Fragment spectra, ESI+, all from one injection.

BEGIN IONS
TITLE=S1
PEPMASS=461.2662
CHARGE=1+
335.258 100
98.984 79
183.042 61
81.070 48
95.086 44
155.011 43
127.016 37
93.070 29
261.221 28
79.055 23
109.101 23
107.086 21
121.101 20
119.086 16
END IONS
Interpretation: Likely formula C23H41O7P ([M+H]+, ion C23H42O7P+). Likely class: Glycerophospholipids. Confidence 0.99. Observed at 12.3 min.
Peak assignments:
335.258: C21H35O3+ (C2H7O4P lost)
261.221: C18H29O+
183.042: C5H12O5P+
155.011: C3H8O5P+
127.016: C2H8O4P+
121.101: C9H13+
119.086: C9H11+
109.101: C8H13+
107.086: C8H11+
98.984: H4O4P+
95.086: C7H11+
93.070: C7H9+
81.070: C6H9+
79.055: C6H7+
Structure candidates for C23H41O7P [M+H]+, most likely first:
CCC=CCC=CCC=CCCCCCCCC(=O)OCC(O)COP(=O)(O)OCC 0.43
CCC=CCC=CCC=CCCCCCCCC(=O)OC(CO)COP(=O)(O)OCC (in silico) 0.04
not listed 0.53

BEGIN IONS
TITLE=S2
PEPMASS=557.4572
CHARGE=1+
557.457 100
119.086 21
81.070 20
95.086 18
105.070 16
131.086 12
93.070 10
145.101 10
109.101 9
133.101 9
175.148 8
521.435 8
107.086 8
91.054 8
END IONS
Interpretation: Tentative composition C36H61O4+. Confidence 0.70. Observed at 12.3 min.
Peak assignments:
557.457: C36H61O4+ (precursor)
521.435: C36H57O2+ (2 H2O lost)
175.148: C13H19+
145.101: C11H13+
133.101: C10H13+
131.086: C10H11+
119.086: C9H11+
109.101: C8H13+
107.086: C8H11+
105.070: C8H9+
95.086: C7H11+
93.070: C7H9+
91.054: C7H7+
81.070: C6H9+

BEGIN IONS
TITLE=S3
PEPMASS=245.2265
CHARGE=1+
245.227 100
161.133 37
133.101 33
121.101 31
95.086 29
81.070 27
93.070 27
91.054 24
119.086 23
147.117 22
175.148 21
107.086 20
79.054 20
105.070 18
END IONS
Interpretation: Composition C18H29+; not identified further. Confidence 1.00. Observed at 12.3 min.
Peak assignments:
245.227: C18H29+ (precursor)
175.148: C13H19+ (C5H10 lost)
161.133: C12H17+ (C6H12 lost)
147.117: C11H15+ (C7H14 lost)
133.101: C10H13+ (C8H16 lost)
121.101: C9H13+ (C9H16 lost)
119.086: C9H11+ (C9H18 lost)
107.086: C8H11+ (C10H18 lost)
105.070: C8H9+ (C10H20 lost)
95.086: C7H11+ (C11H18 lost)
93.070: C7H9+ (C11H20 lost)
91.054: C7H7+ (C11H22 lost)
81.070: C6H9+ (C12H20 lost)
79.054: C6H7+ (C12H22 lost)

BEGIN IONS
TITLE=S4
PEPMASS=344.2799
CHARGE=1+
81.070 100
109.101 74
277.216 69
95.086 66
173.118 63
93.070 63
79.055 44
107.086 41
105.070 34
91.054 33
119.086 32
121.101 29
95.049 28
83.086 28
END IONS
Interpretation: Likely formula C19H34O4 ([M+NH4]+, ion C19H38NO4+). Confidence 0.97. Observed at 12.3 min.
Peak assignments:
277.216: C18H29O2+ (CH9NO2 lost)
173.118: C9H17O3+ (C10H21NO lost)
121.101: C9H13+
119.086: C9H11+
109.101: C8H13+
107.086: C8H11+
105.070: C8H9+
95.086: C7H11+
95.049: C6H7O+
93.070: C7H9+
91.054: C7H7+
83.086: C6H11+
81.070: C6H9+
79.055: C6H7+

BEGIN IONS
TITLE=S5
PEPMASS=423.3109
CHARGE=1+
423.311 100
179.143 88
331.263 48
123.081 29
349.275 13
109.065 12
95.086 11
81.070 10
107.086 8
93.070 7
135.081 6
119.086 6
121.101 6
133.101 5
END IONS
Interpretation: Composition C25H43O5+; not identified further. Confidence 0.97. Observed at 12.4 min.
Peak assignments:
423.311: C25H43O5+ (precursor)
349.275: C22H37O3+ (C3H6O2 lost)
331.263: C22H35O2+ (C3H8O3 lost)
179.143: C12H19O+
135.081: C9H11O+
133.101: C10H13+
123.081: C8H11O+
121.101: C9H13+
119.086: C9H11+
109.065: C7H9O+
107.086: C8H11+
95.086: C7H11+
93.070: C7H9+
81.070: C6H9+

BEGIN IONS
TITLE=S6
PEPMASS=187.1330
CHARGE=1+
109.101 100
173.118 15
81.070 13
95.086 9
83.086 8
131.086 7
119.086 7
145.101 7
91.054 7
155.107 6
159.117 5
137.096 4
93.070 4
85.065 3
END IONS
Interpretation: Likely formula C10H18O3 ([M+H]+, ion C10H19O3+). Likely class: Fatty Acyls. Confidence 0.98. Observed at 12.4 min.
Peak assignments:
173.118: C9H17O3+ (CH2 lost)
155.107: C9H15O2+ (CH4O lost)
137.096: C9H13O+ (CH6O2 lost)
119.086: C9H11+ (CH8O3 lost)
109.101: C8H13+ (C2H6O3 lost)
95.086: C7H11+ (C3H8O3 lost)
91.054: C7H7+ (C3H12O3 lost)
83.086: C6H11+ (C4H8O3 lost)
81.070: C6H9+ (C4H10O3 lost)
Structure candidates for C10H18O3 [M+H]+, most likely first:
Methyl 9-oxononanoate, COC(=O)CCCCCCCC=O 0.29
not listed 0.71

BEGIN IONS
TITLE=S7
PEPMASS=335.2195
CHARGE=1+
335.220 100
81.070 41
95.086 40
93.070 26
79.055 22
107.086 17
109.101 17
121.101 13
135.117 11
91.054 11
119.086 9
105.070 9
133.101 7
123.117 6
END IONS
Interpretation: Likely formula C18H32O4 ([M+Na]+, ion C18H32NaO4+). Confidence 0.92. Observed at 12.4 min.
Peak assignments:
335.220: C18H32NaO4+ (precursor)
135.117: C10H15+
133.101: C10H13+
123.117: C9H15+
121.101: C9H13+
119.086: C9H11+
109.101: C8H13+
107.086: C8H11+
105.070: C8H9+
95.086: C7H11+
93.070: C7H9+
91.054: C7H7+
81.070: C6H9+
79.055: C6H7+

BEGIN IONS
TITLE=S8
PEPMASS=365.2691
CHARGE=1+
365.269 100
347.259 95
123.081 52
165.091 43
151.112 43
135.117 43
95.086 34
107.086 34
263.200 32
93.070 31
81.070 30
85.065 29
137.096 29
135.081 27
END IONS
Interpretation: Composition C22H37O4+; not identified further. Likely class: Fatty Acyls. Confidence 0.99. Observed at 12.4 min.
Peak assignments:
365.269: C22H37O4+ (precursor)
347.259: C22H35O3+ (H2O lost)
263.200: C17H27O2+ (C5H10O2 lost)
165.091: C10H13O2+
151.112: C10H15O+
137.096: C9H13O+
135.117: C10H15+
135.081: C9H11O+
123.081: C8H11O+
107.086: C8H11+
95.086: C7H11+
93.070: C7H9+
85.065: C5H9O+
81.070: C6H9+

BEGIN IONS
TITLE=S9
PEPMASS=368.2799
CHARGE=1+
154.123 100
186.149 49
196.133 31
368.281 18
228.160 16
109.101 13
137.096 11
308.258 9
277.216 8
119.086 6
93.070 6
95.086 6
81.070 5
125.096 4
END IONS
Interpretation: Composition C21H38NO4+; not identified further. Confidence 0.98. Observed at 12.4 min.
Peak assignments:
368.281: C21H38NO4+ (precursor)
308.258: C19H34NO2+ (C2H4O2 lost)
277.216: C18H29O2+ (C3H9NO2 lost)
228.160: C12H22NO3+ (C9H16O lost)
196.133: C11H18NO2+ (C10H20O2 lost)
186.149: C10H20NO2+ (C11H18O2 lost)
154.123: C9H16NO+
137.096: C9H13O+
125.096: C8H13O+
119.086: C9H11+
109.101: C8H13+
95.086: C7H11+
93.070: C7H9+
81.070: C6H9+

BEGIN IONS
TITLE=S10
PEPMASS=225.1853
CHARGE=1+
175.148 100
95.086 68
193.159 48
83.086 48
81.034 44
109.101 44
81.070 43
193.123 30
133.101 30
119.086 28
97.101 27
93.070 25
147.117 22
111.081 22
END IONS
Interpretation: Composition C14H25O2+; not identified further. Likely class: Fatty Acyls. Confidence 0.98. Observed at 12.5 min.
Peak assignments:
193.159: C13H21O+ (CH4O lost)
175.148: C13H19+ (CH6O2 lost)
147.117: C11H15+ (C3H10O2 lost)
119.086: C9H11+ (C5H14O2 lost)
111.081: C7H11O+ (C7H14O lost)
109.101: C8H13+ (C6H12O2 lost)
97.101: C7H13+ (C7H12O2 lost)
95.086: C7H11+ (C7H14O2 lost)
93.070: C7H9+ (C7H16O2 lost)
83.086: C6H11+ (C8H14O2 lost)
81.070: C6H9+ (C8H16O2 lost)
81.034: C5H5O+ (C9H20O lost)

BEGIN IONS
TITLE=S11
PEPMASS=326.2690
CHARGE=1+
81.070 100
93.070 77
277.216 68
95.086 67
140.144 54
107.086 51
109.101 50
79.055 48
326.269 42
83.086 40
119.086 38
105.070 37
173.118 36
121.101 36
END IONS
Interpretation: Composition C19H36NO3+; not identified further. Confidence 1.00. Observed at 12.5 min.
Peak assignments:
326.269: C19H36NO3+ (precursor)
277.216: C18H29O2+ (CH7NO lost)
173.118: C9H17O3+ (C10H19N lost)
121.101: C9H13+
119.086: C9H11+
109.101: C8H13+
107.086: C8H11+
105.070: C8H9+
95.086: C7H11+
93.070: C7H9+
83.086: C6H11+
81.070: C6H9+
79.055: C6H7+

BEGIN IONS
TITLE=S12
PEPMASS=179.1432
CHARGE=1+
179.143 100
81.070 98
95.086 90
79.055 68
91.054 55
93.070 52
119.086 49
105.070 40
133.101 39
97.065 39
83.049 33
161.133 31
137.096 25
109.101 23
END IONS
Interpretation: Composition C12H19O+; not identified further. Confidence 1.00. Observed at 12.5 min.
Peak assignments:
179.143: C12H19O+ (precursor)
161.133: C12H17+ (H2O lost)
137.096: C9H13O+ (C3H6 lost)
133.101: C10H13+ (C2H6O lost)
119.086: C9H11+ (C3H8O lost)
109.101: C8H13+ (C4H6O lost)
105.070: C8H9+ (C4H10O lost)
97.065: C6H9O+ (C6H10 lost)
95.086: C7H11+ (C5H8O lost)
93.070: C7H9+ (C5H10O lost)
91.054: C7H7+ (C5H12O lost)
83.049: C5H7O+ (C7H12 lost)
81.070: C6H9+ (C6H10O lost)
79.055: C6H7+ (C6H12O lost)

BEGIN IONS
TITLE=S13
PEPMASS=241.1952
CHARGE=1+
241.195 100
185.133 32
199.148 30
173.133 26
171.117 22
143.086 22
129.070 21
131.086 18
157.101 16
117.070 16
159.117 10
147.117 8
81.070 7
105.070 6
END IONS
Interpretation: Composition C18H25+; not identified further. Confidence 0.99. Observed at 12.5 min.
Peak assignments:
241.195: C18H25+ (precursor)
199.148: C15H19+ (C3H6 lost)
185.133: C14H17+ (C4H8 lost)
173.133: C13H17+ (C5H8 lost)
171.117: C13H15+ (C5H10 lost)
159.117: C12H15+ (C6H10 lost)
157.101: C12H13+ (C6H12 lost)
147.117: C11H15+ (C7H10 lost)
143.086: C11H11+ (C7H14 lost)
131.086: C10H11+ (C8H14 lost)
129.070: C10H9+ (C8H16 lost)
117.070: C9H9+ (C9H16 lost)
105.070: C8H9+ (C10H16 lost)
81.070: C6H9+ (C12H16 lost)

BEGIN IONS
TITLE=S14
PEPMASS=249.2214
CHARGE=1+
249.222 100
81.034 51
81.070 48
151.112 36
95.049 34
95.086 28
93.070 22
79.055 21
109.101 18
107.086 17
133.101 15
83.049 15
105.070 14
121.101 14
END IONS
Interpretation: Composition C17H29O+; not identified further. Confidence 0.98. Observed at 12.5 min.
Peak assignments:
249.222: C17H29O+ (precursor)
151.112: C10H15O+ (C7H14 lost)
133.101: C10H13+ (C7H16O lost)
121.101: C9H13+ (C8H16O lost)
109.101: C8H13+ (C9H16O lost)
107.086: C8H11+ (C9H18O lost)
105.070: C8H9+ (C9H20O lost)
95.086: C7H11+ (C10H18O lost)
95.049: C6H7O+ (C11H22 lost)
93.070: C7H9+ (C10H20O lost)
83.049: C5H7O+ (C12H22 lost)
81.070: C6H9+ (C11H20O lost)
81.034: C5H5O+ (C12H24 lost)
79.055: C6H7+ (C11H22O lost)

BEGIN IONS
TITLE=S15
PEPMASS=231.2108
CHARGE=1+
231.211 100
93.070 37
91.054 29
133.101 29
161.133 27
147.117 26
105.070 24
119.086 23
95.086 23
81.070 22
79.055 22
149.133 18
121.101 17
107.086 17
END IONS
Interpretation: Composition C17H27+; not identified further. Confidence 1.00. Observed at 12.6 min.
Peak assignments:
231.211: C17H27+ (precursor)
161.133: C12H17+ (C5H10 lost)
149.133: C11H17+ (C6H10 lost)
147.117: C11H15+ (C6H12 lost)
133.101: C10H13+ (C7H14 lost)
121.101: C9H13+ (C8H14 lost)
119.086: C9H11+ (C8H16 lost)
107.086: C8H11+ (C9H16 lost)
105.070: C8H9+ (C9H18 lost)
95.086: C7H11+ (C10H16 lost)
93.070: C7H9+ (C10H18 lost)
91.054: C7H7+ (C10H20 lost)
81.070: C6H9+ (C11H18 lost)
79.055: C6H7+ (C11H20 lost)

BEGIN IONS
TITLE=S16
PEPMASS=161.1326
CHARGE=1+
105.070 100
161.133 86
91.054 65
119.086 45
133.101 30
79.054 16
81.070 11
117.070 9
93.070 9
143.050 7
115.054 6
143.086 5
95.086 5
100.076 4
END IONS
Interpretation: Composition C12H17+; not identified further. Confidence 0.99. Observed at 12.6 min.
Peak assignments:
161.133: C12H17+ (precursor)
133.101: C10H13+ (C2H4 lost)
119.086: C9H11+ (C3H6 lost)
117.070: C9H9+ (C3H8 lost)
105.070: C8H9+ (C4H8 lost)
95.086: C7H11+ (C5H6 lost)
93.070: C7H9+ (C5H8 lost)
91.054: C7H7+ (C5H10 lost)
81.070: C6H9+ (C6H8 lost)
79.054: C6H7+ (C6H10 lost)

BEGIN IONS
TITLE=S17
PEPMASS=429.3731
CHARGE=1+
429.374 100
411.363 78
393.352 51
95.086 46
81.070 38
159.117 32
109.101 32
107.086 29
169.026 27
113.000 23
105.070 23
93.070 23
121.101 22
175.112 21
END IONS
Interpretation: Likely formula C29H48O2 ([M+H]+, ion C29H49O2+). Likely class: Steroids and steroid derivatives. Confidence 0.72. Observed at 12.6 min.
Peak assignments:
429.374: C29H49O2+ (precursor)
411.363: C29H47O+ (H2O lost)
393.352: C29H45+ (2 H2O lost)
175.112: C12H15O+
159.117: C12H15+
121.101: C9H13+
109.101: C8H13+
107.086: C8H11+
105.070: C8H9+
95.086: C7H11+
93.070: C7H9+
81.070: C6H9+
Structure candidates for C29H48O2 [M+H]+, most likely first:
6alpha-hydroxystigmast-4-en-3-one, CCC(CCC(C)C1CCC2C3CC(O)C4=CC(=O)CCC4(C)C3CCC12C)C(C)C 0.12
CCC(CCC(C)C1CCC2C3C(=O)C=C4CC(O)CCC4(C)C3CCC12C)C(C)C 0.08
not listed 0.80

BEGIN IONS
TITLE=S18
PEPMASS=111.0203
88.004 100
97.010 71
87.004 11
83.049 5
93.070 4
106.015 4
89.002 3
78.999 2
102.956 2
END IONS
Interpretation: No confident match or formula. Observed at 12.6 min.

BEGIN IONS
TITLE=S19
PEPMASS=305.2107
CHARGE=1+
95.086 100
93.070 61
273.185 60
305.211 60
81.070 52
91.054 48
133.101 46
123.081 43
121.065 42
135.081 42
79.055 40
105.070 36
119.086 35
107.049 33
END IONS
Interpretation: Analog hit: FA 18:3;O2 | [M+H-H2O]+ | delta +12.0000 | +C. Ion formula C19H29O3+. Treat the relationship as a lead only. Observed at 12.6 min.
Peak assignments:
305.211: C19H29O3+ (precursor)
135.081: C9H11O+ (C10H18O2 lost)
133.101: C10H13+ (C9H16O3 lost)
123.081: C8H11O+ (C11H18O2 lost)
121.065: C8H9O+ (C11H20O2 lost)
119.086: C9H11+ (C10H18O3 lost)
107.049: C7H7O+ (C12H22O2 lost)
105.070: C8H9+
95.086: C7H11+
93.070: C7H9+
91.054: C7H7+
81.070: C6H9+
79.055: C6H7+

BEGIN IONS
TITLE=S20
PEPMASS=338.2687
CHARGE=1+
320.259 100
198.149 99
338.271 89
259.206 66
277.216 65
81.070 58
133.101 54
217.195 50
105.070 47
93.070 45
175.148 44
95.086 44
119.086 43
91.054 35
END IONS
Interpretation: Composition C20H36NO3+; not identified further. Confidence 0.99. Observed at 12.7 min.
Peak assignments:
338.271: C20H36NO3+ (precursor)
320.259: C20H34NO2+ (H2O lost)
277.216: C18H29O2+ (C2H7NO lost)
259.206: C18H27O+ (C2H9NO2 lost)
217.195: C16H25+ (C4H11NO3 lost)
198.149: C11H20NO2+ (C9H16O lost)
175.148: C13H19+ (C7H17NO3 lost)
133.101: C10H13+
119.086: C9H11+
105.070: C8H9+
95.086: C7H11+
93.070: C7H9+
91.054: C7H7+
81.070: C6H9+

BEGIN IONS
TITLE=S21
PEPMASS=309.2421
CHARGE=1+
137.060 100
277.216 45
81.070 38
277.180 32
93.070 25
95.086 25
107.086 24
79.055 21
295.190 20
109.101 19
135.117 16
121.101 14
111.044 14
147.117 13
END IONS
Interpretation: Composition C19H33O3+; not identified further. Confidence 1.00. Observed at 12.7 min.
Peak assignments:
277.216: C18H29O2+ (CH4O lost)
147.117: C11H15+ (C8H18O3 lost)
137.060: C8H9O2+ (C11H24O lost)
135.117: C10H15+ (C9H18O3 lost)
121.101: C9H13+ (C10H20O3 lost)
111.044: C6H7O2+ (C13H26O lost)
109.101: C8H13+
107.086: C8H11+
95.086: C7H11+
93.070: C7H9+
81.070: C6H9+
79.055: C6H7+

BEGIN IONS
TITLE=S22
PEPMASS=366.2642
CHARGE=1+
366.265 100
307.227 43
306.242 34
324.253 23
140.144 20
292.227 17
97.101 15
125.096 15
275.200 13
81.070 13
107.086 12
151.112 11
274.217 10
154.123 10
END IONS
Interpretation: Composition C21H36NO4+; not identified further. Confidence 0.99. Observed at 12.7 min.
Peak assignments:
366.265: C21H36NO4+ (precursor)
324.253: C19H34NO3+ (C2H2O lost)
307.227: C19H31O3+ (C2H5NO lost)
306.242: C19H32NO2+ (C2H4O2 lost)
292.227: C18H30NO2+ (C3H6O2 lost)
275.200: C18H27O2+ (C3H9NO2 lost)
274.217: C18H28NO+ (C3H8O3 lost)
154.123: C9H16NO+
151.112: C10H15O+
140.144: C9H18N+
125.096: C8H13O+
107.086: C8H11+
97.101: C7H13+
81.070: C6H9+

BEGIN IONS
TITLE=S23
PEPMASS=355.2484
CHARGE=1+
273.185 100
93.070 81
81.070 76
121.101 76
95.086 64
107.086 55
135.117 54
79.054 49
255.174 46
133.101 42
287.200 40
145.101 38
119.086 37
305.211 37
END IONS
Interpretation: Likely formula C20H34O5 ([M+H]+, ion C20H35O5+). Confidence 0.97. Observed at 12.7 min.
Peak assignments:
305.211: C19H29O3+ (CH6O2 lost)
287.200: C19H27O2+ (CH8O3 lost)
273.185: C18H25O2+ (C2H10O3 lost)
255.174: C18H23O+ (C2H12O4 lost)
145.101: C11H13+
135.117: C10H15+
133.101: C10H13+
121.101: C9H13+
119.086: C9H11+
107.086: C8H11+
95.086: C7H11+
93.070: C7H9+
81.070: C6H9+
79.054: C6H7+

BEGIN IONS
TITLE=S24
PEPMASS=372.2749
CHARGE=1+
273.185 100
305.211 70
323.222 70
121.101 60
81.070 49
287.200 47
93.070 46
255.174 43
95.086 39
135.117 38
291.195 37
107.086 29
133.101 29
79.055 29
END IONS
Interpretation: Likely formula C20H34O5 ([M+NH4]+, ion C20H38NO5+). Confidence 0.99. Observed at 12.7 min.
Peak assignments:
323.222: C19H31O4+ (CH7NO lost)
305.211: C19H29O3+ (CH9NO2 lost)
291.195: C18H27O3+ (C2H11NO2 lost)
287.200: C19H27O2+ (CH11NO3 lost)
273.185: C18H25O2+ (C2H13NO3 lost)
255.174: C18H23O+ (C2H15NO4 lost)
135.117: C10H15+
133.101: C10H13+
121.101: C9H13+
107.086: C8H11+
95.086: C7H11+
93.070: C7H9+
81.070: C6H9+
79.055: C6H7+

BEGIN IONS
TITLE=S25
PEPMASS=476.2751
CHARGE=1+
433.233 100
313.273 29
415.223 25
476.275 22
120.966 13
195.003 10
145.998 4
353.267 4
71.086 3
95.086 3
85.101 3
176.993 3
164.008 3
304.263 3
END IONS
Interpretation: [M+Na]+ of LPE 16:0, C21H44NO7P; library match, given at the level the spectrum supports. Observed at 12.7 min.
Peak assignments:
476.275: C21H44NNaO7P+ (precursor)
433.233: C19H39NaO7P+ (C2H5N lost)
415.223: C19H37NaO6P+ (C2H7NO lost)
353.267: C19H38NaO4+ (C2H6NO3P lost)
313.273: C19H37O3+ (C2H7NNaO4P lost)
195.003: C3H9NaO6P+
176.993: C3H7NaO5P+
164.008: C2H8NNaO4P+
145.998: C2H6NNaO3P+
95.086: C7H11+
85.101: C6H13+
71.086: C5H11+

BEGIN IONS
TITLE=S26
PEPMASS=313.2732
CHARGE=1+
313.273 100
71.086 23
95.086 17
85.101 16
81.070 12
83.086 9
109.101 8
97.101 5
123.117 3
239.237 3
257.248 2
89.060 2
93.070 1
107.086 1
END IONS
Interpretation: Composition C19H37O3+; not identified further. Confidence 1.00. Observed at 12.7 min.
Peak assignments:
313.273: C19H37O3+ (precursor)
257.248: C16H33O2+ (C3H4O lost)
239.237: C16H31O+ (C3H6O2 lost)
123.117: C9H15+ (C10H22O3 lost)
109.101: C8H13+
107.086: C8H11+
97.101: C7H13+
95.086: C7H11+
93.070: C7H9+
85.101: C6H13+
83.086: C6H11+
81.070: C6H9+
71.086: C5H11+

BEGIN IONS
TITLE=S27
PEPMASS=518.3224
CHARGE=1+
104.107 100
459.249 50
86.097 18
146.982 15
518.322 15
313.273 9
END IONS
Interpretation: C24H50NO7P, seen as [M+Na]+: LPC 16:0. Branching and the place of the chain on the backbone are not determined. Observed at 12.8 min.
Peak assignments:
518.322: C24H50NNaO7P+ (precursor)
459.249: C21H41NaO7P+ (C3H9N lost)
313.273: C19H37O3+
146.982: C2H5NaO4P+
104.107: C5H14NO+
86.097: C5H12N+

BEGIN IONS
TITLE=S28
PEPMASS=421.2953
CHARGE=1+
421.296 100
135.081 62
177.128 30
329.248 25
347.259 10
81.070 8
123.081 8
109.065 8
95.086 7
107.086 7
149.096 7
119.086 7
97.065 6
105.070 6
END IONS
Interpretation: Composition C25H41O5+; not identified further. Confidence 0.92. Observed at 12.8 min.
Peak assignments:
421.296: C25H41O5+ (precursor)
347.259: C22H35O3+ (C3H6O2 lost)
329.248: C22H33O2+ (C3H8O3 lost)
177.128: C12H17O+
149.096: C10H13O+
135.081: C9H11O+
123.081: C8H11O+
119.086: C9H11+
109.065: C7H9O+
107.086: C8H11+
105.070: C8H9+
97.065: C6H9O+
95.086: C7H11+
81.070: C6H9+

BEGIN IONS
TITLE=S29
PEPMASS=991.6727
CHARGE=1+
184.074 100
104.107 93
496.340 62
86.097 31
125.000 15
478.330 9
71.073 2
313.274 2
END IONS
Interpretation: Composition C48H101N2O14P2+; not identified further. Confidence 0.98. Observed at 12.8 min.
Peak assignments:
496.340: C24H51NO7P+
478.330: C24H49NO6P+
184.074: C5H15NO4P+
125.000: C2H6O4P+
104.107: C5H14NO+
86.097: C5H12N+

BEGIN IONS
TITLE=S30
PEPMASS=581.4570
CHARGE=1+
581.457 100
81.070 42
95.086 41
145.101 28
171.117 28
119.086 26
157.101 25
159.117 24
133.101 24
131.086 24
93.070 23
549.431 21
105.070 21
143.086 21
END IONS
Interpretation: Composition C38H61O4+; not identified further. Confidence 0.93. Observed at 12.8 min.
Peak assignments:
581.457: C38H61O4+ (precursor)
549.431: C37H57O3+ (CH4O lost)
171.117: C13H15+
159.117: C12H15+
157.101: C12H13+
145.101: C11H13+
143.086: C11H11+
133.101: C10H13+
131.086: C10H11+
119.086: C9H11+
105.070: C8H9+
95.086: C7H11+
93.070: C7H9+
81.070: C6H9+

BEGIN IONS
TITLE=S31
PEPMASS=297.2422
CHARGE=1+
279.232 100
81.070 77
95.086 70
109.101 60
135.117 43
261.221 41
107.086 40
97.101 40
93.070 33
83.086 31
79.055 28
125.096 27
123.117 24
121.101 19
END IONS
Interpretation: Composition C18H33O3+; not identified further. Confidence 1.00. Observed at 12.8 min.
Peak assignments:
279.232: C18H31O2+ (H2O lost)
261.221: C18H29O+ (2 H2O lost)
135.117: C10H15+ (C8H18O3 lost)
125.096: C8H13O+ (C10H20O2 lost)
123.117: C9H15+ (C9H18O3 lost)
121.101: C9H13+ (C9H20O3 lost)
109.101: C8H13+ (C10H20O3 lost)
107.086: C8H11+ (C10H22O3 lost)
97.101: C7H13+
95.086: C7H11+
93.070: C7H9+
83.086: C6H11+
81.070: C6H9+
79.055: C6H7+

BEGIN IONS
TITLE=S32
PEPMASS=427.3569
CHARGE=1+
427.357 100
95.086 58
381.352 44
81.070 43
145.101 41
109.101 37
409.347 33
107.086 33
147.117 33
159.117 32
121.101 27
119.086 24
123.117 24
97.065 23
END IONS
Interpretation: Composition C29H47O2+; not identified further. Confidence 0.99. Observed at 12.9 min.
Peak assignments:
427.357: C29H47O2+ (precursor)
409.347: C29H45O+ (H2O lost)
381.352: C28H45+ (CH2O2 lost)
159.117: C12H15+
147.117: C11H15+
145.101: C11H13+
123.117: C9H15+
121.101: C9H13+
119.086: C9H11+
109.101: C8H13+
107.086: C8H11+
97.065: C6H9O+
95.086: C7H11+
81.070: C6H9+

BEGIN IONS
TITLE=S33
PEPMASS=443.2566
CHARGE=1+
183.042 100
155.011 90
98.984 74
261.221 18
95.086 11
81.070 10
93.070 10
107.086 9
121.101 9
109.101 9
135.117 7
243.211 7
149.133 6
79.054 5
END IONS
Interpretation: Composition C23H40O6P+; not identified further. This ion alone may not settle the call. Confidence 0.94. Observed at 12.9 min.
Peak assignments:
261.221: C18H29O+ (C5H11O5P lost)
243.211: C18H27+
183.042: C5H12O5P+
155.011: C3H8O5P+
149.133: C11H17+
135.117: C10H15+
121.101: C9H13+
109.101: C8H13+
107.086: C8H11+
98.984: H4O4P+
95.086: C7H11+
93.070: C7H9+
81.070: C6H9+
79.054: C6H7+

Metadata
Species: Solanum lycopersicum
Acquired on: Q Exactive
Sample: extract: methanol-water (1:1); method: Scherzo column, positive ESI, Q Exactive; material: Mesocarp
Data set: Tomato Endophyte Positive Mode
